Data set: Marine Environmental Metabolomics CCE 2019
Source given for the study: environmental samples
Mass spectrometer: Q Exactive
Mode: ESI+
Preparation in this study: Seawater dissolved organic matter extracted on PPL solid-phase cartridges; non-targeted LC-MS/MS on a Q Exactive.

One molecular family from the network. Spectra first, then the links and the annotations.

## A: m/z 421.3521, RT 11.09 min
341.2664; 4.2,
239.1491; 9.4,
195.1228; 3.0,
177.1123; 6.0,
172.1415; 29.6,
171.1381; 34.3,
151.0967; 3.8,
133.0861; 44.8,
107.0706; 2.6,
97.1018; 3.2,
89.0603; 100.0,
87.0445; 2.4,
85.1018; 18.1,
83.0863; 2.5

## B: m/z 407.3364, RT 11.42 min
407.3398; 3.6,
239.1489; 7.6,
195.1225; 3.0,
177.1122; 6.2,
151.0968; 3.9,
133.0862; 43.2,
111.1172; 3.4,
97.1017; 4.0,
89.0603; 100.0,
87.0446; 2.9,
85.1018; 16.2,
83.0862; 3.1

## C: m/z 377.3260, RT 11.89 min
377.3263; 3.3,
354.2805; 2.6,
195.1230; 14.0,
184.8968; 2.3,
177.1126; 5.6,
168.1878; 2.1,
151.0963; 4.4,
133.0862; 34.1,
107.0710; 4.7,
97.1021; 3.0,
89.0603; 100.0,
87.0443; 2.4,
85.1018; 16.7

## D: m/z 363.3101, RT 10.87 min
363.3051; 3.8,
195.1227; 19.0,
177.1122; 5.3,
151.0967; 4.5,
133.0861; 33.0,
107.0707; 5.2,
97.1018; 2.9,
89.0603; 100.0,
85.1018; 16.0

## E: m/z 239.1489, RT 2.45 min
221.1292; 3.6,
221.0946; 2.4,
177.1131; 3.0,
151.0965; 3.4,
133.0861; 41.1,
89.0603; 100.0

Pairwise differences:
B = D +C2H4O (44.0262)
B = C +CH2O (30.0103)
B = E +C12H24 (168.1875)
A = B +CH2 (14.0158)

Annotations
B: [M+H]+ of C22H46O6. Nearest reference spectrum Laureth-5, CCCCCCCCCCCCOCCOCCOCCOCCOCCO; the fit is partial, so an isomer is as likely. Chain, branch and double-bond positions are not determined.
D: Peaks explained: 195.1227 C8H19O5+, 151.0967 C6H15O4+, 107.0707 C4H11O3+, 85.1018 C6H13+. The ion is C20H43O5+. Estimated probability 1.00.
C: Assigned ions: 195.1230 C8H19O5+, 85.1018 C6H13+. The ion is C21H45O5+. Estimated probability 1.00.
E: Fragments: 133.0861 C6H13O3+, 89.0603 C4H9O2+. The ion is C10H23O6+. Estimated probability 1.00.
A: Fragment formulas: 239.1491 C10H23O6+, 171.1381 C10H19O2+, 85.1018 C6H13+. Best ion formula, uncertain: C23H49O6+. Estimated probability 0.75.
